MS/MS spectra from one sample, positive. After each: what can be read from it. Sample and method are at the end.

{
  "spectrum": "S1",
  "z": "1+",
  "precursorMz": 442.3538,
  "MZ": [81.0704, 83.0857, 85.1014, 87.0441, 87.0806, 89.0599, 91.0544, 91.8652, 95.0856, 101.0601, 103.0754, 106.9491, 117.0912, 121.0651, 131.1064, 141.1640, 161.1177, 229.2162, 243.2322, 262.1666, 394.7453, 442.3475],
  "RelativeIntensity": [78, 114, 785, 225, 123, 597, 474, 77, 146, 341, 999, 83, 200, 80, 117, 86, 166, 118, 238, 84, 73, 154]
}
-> Tentative composition C25H48NO5+. Estimated probability 0.72. Observed at 11.5 min.
Peaks:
m/z 81.0704 C6H9+
m/z 83.0857 C6H11+
m/z 85.1014 C6H13+
m/z 87.0441 C4H7O2+
m/z 87.0806 C5H11O+
m/z 91.0544 C7H7+
m/z 95.0856 C7H11+
m/z 101.0601 C5H9O2+
m/z 103.0754 C5H11O2+
m/z 117.0912 C6H13O2+
m/z 121.0651 C8H9O+
m/z 131.1064 C7H15O2+
m/z 141.1640 C10H21+
m/z 161.1177 C8H17O3+
m/z 229.2162 C14H29O2+
m/z 243.2322 C15H31O2+

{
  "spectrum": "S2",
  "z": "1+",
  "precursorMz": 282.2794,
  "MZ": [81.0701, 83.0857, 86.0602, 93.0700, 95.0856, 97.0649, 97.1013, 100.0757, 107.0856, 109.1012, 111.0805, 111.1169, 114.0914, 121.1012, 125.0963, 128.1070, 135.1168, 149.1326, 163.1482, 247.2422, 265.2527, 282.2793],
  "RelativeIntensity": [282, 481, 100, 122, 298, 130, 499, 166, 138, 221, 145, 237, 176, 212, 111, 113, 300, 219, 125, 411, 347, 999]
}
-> Ion formula C18H36NO+; adduct and structure open. Likely class: Fatty Acyls. May be an in-source fragment. Estimated probability 1.00. Observed at 11.3 min.
Peaks:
m/z 81.0701 C6H9+
m/z 83.0857 C6H11+
m/z 86.0602 C4H8NO+
m/z 93.0700 C7H9+
m/z 95.0856 C7H11+
m/z 97.0649 C6H9O+
m/z 97.1013 C7H13+
m/z 100.0757 C5H10NO+
m/z 107.0856 C8H11+
m/z 109.1012 C8H13+
m/z 111.0805 C7H11O+
m/z 111.1169 C8H15+
m/z 114.0914 C6H12NO+
m/z 121.1012 C9H13+
m/z 125.0963 C8H13O+
m/z 128.1070 C7H14NO+
m/z 135.1168 C10H15+
m/z 149.1326 C11H17+
m/z 247.2422 C18H31+ loss of H2O + NH3
m/z 265.2527 C18H33O+ loss of NH3
m/z 282.2793 precursor

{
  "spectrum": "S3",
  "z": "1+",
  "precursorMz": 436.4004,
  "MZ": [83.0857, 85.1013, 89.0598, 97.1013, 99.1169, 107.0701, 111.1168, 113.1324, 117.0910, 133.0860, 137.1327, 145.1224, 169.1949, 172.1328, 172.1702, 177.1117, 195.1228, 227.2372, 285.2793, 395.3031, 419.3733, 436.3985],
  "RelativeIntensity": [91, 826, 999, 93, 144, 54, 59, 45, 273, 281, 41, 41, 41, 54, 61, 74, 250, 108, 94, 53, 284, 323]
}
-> Likely formula C24H50O5 ([M+NH4]+, ion C24H54NO5+). Likely class: Organooxygen compounds. Estimated probability 0.99. Observed at 11.9 min.
Chance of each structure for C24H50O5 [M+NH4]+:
2-[2-[2-(2-hexadecoxyethoxy)ethoxy]ethoxy]ethanol, CCCCCCCCCCCCCCCCOCCOCCOCCOCCO (0.43)
CCCCCCCCCCCCOCC(C)OCC(C)OCC(C)OCC(C)O (0.08)
CCCCCCCCCCCCCCCOCC(C)OCCOCCOCCO (in silico) (0.03)
other (0.46)
Peaks:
m/z 83.0857 C6H11+
m/z 85.1013 C6H13+
m/z 97.1013 C7H13+
m/z 99.1169 C7H15+
m/z 107.0701 C4H11O3+
m/z 111.1168 C8H15+
m/z 113.1324 C8H17+
m/z 117.0910 C6H13O2+
m/z 137.1327 C10H17+
m/z 145.1224 C8H17O2+
m/z 169.1949 C12H25+
m/z 172.1328 C9H18NO2+
m/z 172.1702 C10H22NO+
m/z 195.1228 C8H19O5+
m/z 227.2372 C15H31O+
m/z 419.3733 C24H51O5+ loss of NH3
m/z 436.3985 precursor

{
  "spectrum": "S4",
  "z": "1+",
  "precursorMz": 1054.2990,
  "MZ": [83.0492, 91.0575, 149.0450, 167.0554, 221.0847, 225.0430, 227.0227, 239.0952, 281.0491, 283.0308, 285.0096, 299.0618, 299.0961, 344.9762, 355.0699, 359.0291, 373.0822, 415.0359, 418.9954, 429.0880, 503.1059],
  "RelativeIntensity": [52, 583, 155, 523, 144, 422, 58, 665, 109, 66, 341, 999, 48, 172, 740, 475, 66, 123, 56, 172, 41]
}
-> No confident match or formula. Observed at 12.1 min.

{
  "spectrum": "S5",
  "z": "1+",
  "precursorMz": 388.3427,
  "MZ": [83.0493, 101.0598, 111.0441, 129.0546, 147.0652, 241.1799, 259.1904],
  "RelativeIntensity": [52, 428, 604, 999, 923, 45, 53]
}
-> Ion formula C22H46NO4+; adduct and structure open. Likely class: Fatty Acyls. Estimated probability 1.00. Observed at 11.9 min.
Peaks:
m/z 83.0493 C5H7O+
m/z 101.0598 C5H9O2+
m/z 111.0441 C6H7O2+
m/z 129.0546 C6H9O3+
m/z 147.0652 C6H11O4+
m/z 259.1904 C14H27O4+

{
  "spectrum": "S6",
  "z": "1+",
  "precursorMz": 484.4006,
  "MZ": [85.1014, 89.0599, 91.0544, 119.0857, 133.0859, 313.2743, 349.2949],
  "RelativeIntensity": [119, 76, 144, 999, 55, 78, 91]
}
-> Ion formula C28H54NO5+; adduct and structure open. Likely class: Benzene and substituted derivatives. Estimated probability 0.98. Observed at 11.8 min.
Peaks:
m/z 85.1014 C6H13+
m/z 91.0544 C7H7+
m/z 119.0857 C9H11+
m/z 313.2743 C19H37O3+
m/z 349.2949 C19H41O5+

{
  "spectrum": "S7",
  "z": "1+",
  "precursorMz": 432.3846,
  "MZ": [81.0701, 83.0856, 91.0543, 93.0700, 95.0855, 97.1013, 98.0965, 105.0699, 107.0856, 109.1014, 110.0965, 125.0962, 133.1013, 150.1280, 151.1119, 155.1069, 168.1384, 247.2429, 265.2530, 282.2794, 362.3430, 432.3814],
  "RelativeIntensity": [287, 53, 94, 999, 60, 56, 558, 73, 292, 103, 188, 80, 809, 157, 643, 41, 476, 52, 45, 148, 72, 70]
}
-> Likely formula C28H49NO2 ([M+H]+, ion C28H50NO2+). Estimated probability 0.77. Observed at 11.8 min.
Peaks:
m/z 81.0701 C6H9+
m/z 83.0856 C6H11+
m/z 91.0543 C7H7+
m/z 93.0700 C7H9+
m/z 95.0855 C7H11+
m/z 97.1013 C7H13+
m/z 98.0965 C6H12N+
m/z 105.0699 C8H9+
m/z 107.0856 C8H11+
m/z 109.1014 C8H13+
m/z 110.0965 C7H12N+
m/z 125.0962 C8H13O+
m/z 133.1013 C10H13+
m/z 150.1280 C10H16N+
m/z 151.1119 C10H15O+
m/z 155.1069 C9H15O2+
m/z 168.1384 C10H18NO+
m/z 247.2429 C18H31+
m/z 265.2530 C18H33O+
m/z 282.2794 C18H36NO+
m/z 362.3430 C24H44NO+ loss of C4H6O
m/z 432.3814 precursor

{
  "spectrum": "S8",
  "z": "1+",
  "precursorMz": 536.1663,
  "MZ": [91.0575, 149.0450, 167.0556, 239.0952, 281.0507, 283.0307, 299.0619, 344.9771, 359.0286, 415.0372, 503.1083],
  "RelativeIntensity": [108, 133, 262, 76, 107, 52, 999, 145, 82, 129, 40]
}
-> Unassigned. Observed at 12.2 min.

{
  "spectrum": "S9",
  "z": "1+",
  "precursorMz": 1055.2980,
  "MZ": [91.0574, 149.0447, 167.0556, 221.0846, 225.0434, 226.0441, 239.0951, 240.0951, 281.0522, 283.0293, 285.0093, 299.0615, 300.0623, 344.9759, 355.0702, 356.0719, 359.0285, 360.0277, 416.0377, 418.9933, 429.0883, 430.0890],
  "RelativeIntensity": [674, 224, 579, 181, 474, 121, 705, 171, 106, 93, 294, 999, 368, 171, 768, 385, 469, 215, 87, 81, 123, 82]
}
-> Unknown. Observed at 12.3 min.

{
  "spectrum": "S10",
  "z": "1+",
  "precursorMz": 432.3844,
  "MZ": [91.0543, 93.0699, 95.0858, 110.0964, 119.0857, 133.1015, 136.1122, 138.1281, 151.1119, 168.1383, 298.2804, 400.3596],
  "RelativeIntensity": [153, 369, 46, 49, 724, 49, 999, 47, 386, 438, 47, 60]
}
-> Likely formula C28H49NO2 ([M+H]+, ion C28H50NO2+). Estimated probability 0.73. Observed at 12.2 min.
Peaks:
m/z 91.0543 C7H7+
m/z 93.0699 C7H9+
m/z 95.0858 C7H11+
m/z 110.0964 C7H12N+
m/z 119.0857 C9H11+
m/z 133.1015 C10H13+
m/z 136.1122 C9H14N+
m/z 138.1281 C9H16N+
m/z 151.1119 C10H15O+
m/z 168.1383 C10H18NO+

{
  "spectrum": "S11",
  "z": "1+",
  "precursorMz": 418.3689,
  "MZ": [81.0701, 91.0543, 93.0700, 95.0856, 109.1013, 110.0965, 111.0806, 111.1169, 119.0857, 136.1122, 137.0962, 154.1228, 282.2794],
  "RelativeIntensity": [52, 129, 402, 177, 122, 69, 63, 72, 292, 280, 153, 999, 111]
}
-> Tentative composition C27H48NO2+. Estimated probability 0.60. Observed at 11.7 min.
Peaks:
m/z 81.0701 C6H9+
m/z 91.0543 C7H7+
m/z 93.0700 C7H9+
m/z 95.0856 C7H11+
m/z 109.1013 C8H13+
m/z 110.0965 C7H12N+
m/z 111.0806 C7H11O+
m/z 111.1169 C8H15+
m/z 119.0857 C9H11+
m/z 136.1122 C9H14N+
m/z 137.0962 C9H13O+
m/z 154.1228 C9H16NO+
m/z 282.2794 C18H36NO+

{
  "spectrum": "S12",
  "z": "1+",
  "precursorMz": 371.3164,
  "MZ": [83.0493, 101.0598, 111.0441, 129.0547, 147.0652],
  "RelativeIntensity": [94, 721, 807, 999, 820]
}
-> Di(2-ethylhexyl) adipate, C22H42O4, [M+H]+, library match (level 2). SMILES CCCCC(CC)COC(=O)CCCCC(=O)OCC(CC)CCCC. Compound class: Lipids and lipid-like molecules / Fatty Acyls. Observed at 11.9 min.
Peaks:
m/z 83.0493 C5H7O+
m/z 101.0598 C5H9O2+
m/z 111.0441 C6H7O2+
m/z 129.0547 C6H9O3+
m/z 147.0652 C6H11O4+

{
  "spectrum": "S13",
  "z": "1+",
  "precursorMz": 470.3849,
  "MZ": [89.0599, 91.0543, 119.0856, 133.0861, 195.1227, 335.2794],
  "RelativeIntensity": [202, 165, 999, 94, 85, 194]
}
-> Tentative composition C27H52NO5+. Estimated probability 0.72. Observed at 11.6 min.
Peaks:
m/z 91.0543 C7H7+
m/z 119.0856 C9H11+
m/z 195.1227 C8H19O5+
m/z 335.2794 C18H39O5+

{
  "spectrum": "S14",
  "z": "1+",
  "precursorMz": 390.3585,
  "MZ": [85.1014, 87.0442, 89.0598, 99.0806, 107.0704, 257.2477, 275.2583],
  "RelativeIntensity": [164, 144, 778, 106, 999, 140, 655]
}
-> Tentative composition C22H48NO4+. Estimated probability 0.86. Observed at 11.5 min.
Peaks:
m/z 85.1014 C6H13+
m/z 87.0442 C4H7O2+
m/z 99.0806 C6H11O+
m/z 107.0704 C4H11O3+
m/z 257.2477 C16H33O2+
m/z 275.2583 C16H35O3+

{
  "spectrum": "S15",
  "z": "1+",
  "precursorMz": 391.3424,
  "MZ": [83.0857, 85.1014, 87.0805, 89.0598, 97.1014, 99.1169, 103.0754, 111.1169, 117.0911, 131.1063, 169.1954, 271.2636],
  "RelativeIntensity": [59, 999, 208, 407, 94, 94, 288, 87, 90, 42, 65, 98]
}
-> Likely formula C22H46O5 ([M+H]+, ion C22H47O5+). Likely class: Organooxygen compounds. Estimated probability 0.93. Observed at 11.3 min.
Chance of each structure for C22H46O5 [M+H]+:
CCCCCCCCCCOCC(C)OCC(C)OCC(C)OCC(C)O (0.30)
2-[2-[2-(2-tetradecoxyethoxy)ethoxy]ethoxy]ethanol, CCCCCCCCCCCCCCOCCOCCOCCOCCO (0.18)
2-[2-[2-(2-decoxypropoxy)propoxy]propoxy]propan-1-ol, CCCCCCCCCCOC(C)COC(C)COC(C)COC(C)CO (0.07)
1-[2-[2-[2-(2-butoxyethoxy)ethoxy]ethoxy]ethoxy]decane, CCCCCCCCCCOCCOCCOCCOCCOCCCC (0.05)
other (0.40)
Peaks:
m/z 83.0857 C6H11+
m/z 85.1014 C6H13+
m/z 87.0805 C5H11O+
m/z 97.1014 C7H13+
m/z 99.1169 C7H15+
m/z 103.0754 C5H11O2+
m/z 111.1169 C8H15+
m/z 117.0911 C6H13O2+
m/z 131.1063 C7H15O2+
m/z 169.1954 C12H25+
m/z 271.2636 C17H35O2+

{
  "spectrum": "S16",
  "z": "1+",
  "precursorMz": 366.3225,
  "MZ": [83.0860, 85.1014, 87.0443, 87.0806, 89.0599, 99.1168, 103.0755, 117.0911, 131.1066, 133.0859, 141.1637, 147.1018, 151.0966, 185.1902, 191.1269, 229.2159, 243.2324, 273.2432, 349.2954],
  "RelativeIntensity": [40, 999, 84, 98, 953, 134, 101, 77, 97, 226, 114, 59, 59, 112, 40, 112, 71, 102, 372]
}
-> Likely formula C19H40O5 ([M+NH4]+, ion C19H44NO5+). Likely class: Organooxygen compounds. Estimated probability 0.99. Observed at 11.6 min.
Peaks:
m/z 83.0860 C6H11+
m/z 85.1014 C6H13+
m/z 87.0443 C4H7O2+
m/z 87.0806 C5H11O+
m/z 99.1168 C7H15+
m/z 103.0755 C5H11O2+
m/z 117.0911 C6H13O2+
m/z 131.1066 C7H15O2+
m/z 141.1637 C10H21+
m/z 147.1018 C7H15O3+
m/z 151.0966 C6H15O4+
m/z 185.1902 C12H25O+
m/z 273.2432 C16H33O3+ loss of C3H11NO2
m/z 349.2954 C19H41O5+ loss of NH3

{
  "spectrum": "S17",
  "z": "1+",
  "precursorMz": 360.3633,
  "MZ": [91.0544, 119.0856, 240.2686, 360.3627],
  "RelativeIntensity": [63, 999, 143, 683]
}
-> Ion formula C25H46N+; adduct and structure open. Likely class: Benzene and substituted derivatives. Estimated probability 1.00. Observed at 11.4 min.
Peaks:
m/z 91.0544 C7H7+
m/z 119.0856 C9H11+
m/z 240.2686 C16H34N+
m/z 360.3627 precursor

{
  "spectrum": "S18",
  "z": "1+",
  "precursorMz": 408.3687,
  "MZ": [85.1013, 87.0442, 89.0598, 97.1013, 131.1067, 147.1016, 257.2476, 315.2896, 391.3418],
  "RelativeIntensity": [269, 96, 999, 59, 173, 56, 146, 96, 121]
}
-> Likely formula C22H46O5 ([M+NH4]+, ion C22H50NO5+). Likely class: Organooxygen compounds. Estimated probability 0.99. Observed at 11.3 min.
Chance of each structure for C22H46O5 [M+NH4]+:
CCCCCCCCCCCCOCCOCCOCC(C)OCC(C)O (in silico) (0.05)
2-[2-[2-(2-tetradecoxyethoxy)ethoxy]ethoxy]ethanol, CCCCCCCCCCCCCCOCCOCCOCCOCCO (0.05)
other (0.90)
Peaks:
m/z 85.1013 C6H13+
m/z 87.0442 C4H7O2+
m/z 97.1013 C7H13+
m/z 131.1067 C7H15O2+
m/z 147.1016 C7H15O3+
m/z 315.2896 C19H39O3+ loss of C3H11NO2
m/z 391.3418 C22H47O5+ loss of NH3

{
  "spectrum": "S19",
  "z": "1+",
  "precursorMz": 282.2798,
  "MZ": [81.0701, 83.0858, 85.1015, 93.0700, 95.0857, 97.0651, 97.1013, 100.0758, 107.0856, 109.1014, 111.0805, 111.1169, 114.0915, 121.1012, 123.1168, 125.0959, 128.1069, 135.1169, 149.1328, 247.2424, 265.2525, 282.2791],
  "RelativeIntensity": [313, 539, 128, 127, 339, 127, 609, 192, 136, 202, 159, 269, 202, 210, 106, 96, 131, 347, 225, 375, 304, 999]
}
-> Ion formula C18H36NO+; adduct and structure open. Likely class: Fatty Acyls. Estimated probability 1.00. Observed at 11.8 min.
Peaks:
m/z 81.0701 C6H9+
m/z 83.0858 C6H11+
m/z 85.1015 C6H13+
m/z 93.0700 C7H9+
m/z 95.0857 C7H11+
m/z 97.0651 C6H9O+
m/z 97.1013 C7H13+
m/z 100.0758 C5H10NO+
m/z 107.0856 C8H11+
m/z 109.1014 C8H13+
m/z 111.0805 C7H11O+
m/z 111.1169 C8H15+
m/z 114.0915 C6H12NO+
m/z 121.1012 C9H13+
m/z 123.1168 C9H15+
m/z 125.0959 C8H13O+
m/z 128.1069 C7H14NO+
m/z 135.1169 C10H15+
m/z 149.1328 C11H17+
m/z 247.2424 C18H31+ loss of H2O + NH3
m/z 265.2525 C18H33O+ loss of NH3
m/z 282.2791 precursor

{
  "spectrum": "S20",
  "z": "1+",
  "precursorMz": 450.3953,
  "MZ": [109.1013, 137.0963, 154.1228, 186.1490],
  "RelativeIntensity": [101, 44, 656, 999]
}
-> Ion formula C28H52NO3+; adduct and structure open. Likely class: Fatty Acyls. Estimated probability 1.00. Observed at 12.1 min.
Peaks:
m/z 109.1013 C8H13+
m/z 137.0963 C9H13O+
m/z 154.1228 C9H16NO+
m/z 186.1490 C10H20NO2+

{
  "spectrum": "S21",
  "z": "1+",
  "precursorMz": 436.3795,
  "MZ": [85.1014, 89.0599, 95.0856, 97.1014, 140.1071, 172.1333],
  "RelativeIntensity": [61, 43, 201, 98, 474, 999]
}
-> Likely formula C27H49NO3 ([M+H]+, ion C27H50NO3+). Estimated probability 0.97. Observed at 11.9 min.
Peaks:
m/z 85.1014 C6H13+
m/z 95.0856 C7H11+
m/z 97.1014 C7H13+
m/z 140.1071 C8H14NO+
m/z 172.1333 C9H18NO2+

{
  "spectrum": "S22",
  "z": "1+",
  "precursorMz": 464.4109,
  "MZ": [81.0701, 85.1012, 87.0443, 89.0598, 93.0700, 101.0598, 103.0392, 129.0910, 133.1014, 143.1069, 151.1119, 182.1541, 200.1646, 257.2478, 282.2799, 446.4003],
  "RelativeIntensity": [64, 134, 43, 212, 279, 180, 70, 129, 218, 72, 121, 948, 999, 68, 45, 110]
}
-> Ion formula C29H54NO3+; adduct and structure open. Estimated probability 0.91. Observed at 11.8 min.
Peaks:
m/z 81.0701 C6H9+
m/z 85.1012 C6H13+
m/z 87.0443 C4H7O2+
m/z 93.0700 C7H9+
m/z 101.0598 C5H9O2+
m/z 103.0392 C4H7O3+
m/z 129.0910 C7H13O2+
m/z 133.1014 C10H13+
m/z 143.1069 C8H15O2+
m/z 151.1119 C10H15O+
m/z 182.1541 C11H20NO+
m/z 200.1646 C11H22NO2+
m/z 257.2478 C16H33O2+
m/z 282.2799 C18H36NO+
m/z 446.4003 C29H52NO2+ loss of H2O

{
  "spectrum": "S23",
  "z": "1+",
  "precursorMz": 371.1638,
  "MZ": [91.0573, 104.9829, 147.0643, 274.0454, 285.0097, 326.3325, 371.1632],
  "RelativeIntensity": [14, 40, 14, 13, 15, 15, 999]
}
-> Unassigned. Observed at 12.4 min.

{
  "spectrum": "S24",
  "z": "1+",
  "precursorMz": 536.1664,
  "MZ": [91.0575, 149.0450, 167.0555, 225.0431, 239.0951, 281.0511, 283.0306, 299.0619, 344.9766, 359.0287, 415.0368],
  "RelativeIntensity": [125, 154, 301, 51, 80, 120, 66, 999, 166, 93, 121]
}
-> No confident match or formula. Observed at 12.1 min.

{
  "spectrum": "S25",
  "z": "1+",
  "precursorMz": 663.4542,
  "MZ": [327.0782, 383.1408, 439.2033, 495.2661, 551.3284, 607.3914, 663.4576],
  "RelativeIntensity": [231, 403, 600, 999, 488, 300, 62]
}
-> [M+H]+ of Tris(2,4-di-tert-butylphenyl)phosphate (C42H63O4P); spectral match. CC(C)(C)c1ccc(OP(=O)(Oc2ccc(C(C)(C)C)cc2C(C)(C)C)Oc2ccc(C(C)(C)C)cc2C(C)(C)C)c(C(C)(C)C)c1. (Organic phosphoric acids and derivatives). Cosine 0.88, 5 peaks. Observed at 11.2 min.
Peaks:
m/z 383.1408 C22H24O4P+
m/z 439.2033 C26H32O4P+
m/z 495.2661 C30H40O4P+
m/z 551.3284 C34H48O4P+
m/z 607.3914 C38H56O4P+ loss of C4H8
m/z 663.4576 precursor

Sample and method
Source given for the study: environmental samples
Mass spectrometer: Q Exactive
Study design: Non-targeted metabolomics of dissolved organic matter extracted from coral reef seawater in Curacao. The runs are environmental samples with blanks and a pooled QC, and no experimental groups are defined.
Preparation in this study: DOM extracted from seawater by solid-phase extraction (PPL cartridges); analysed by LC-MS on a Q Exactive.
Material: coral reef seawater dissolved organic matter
Extract: solid-phase extraction (PPL)
Setting: coral reef
Method: Q Exactive LC-MS
Dataset: DOM - Curacao Coral Reef
Accession: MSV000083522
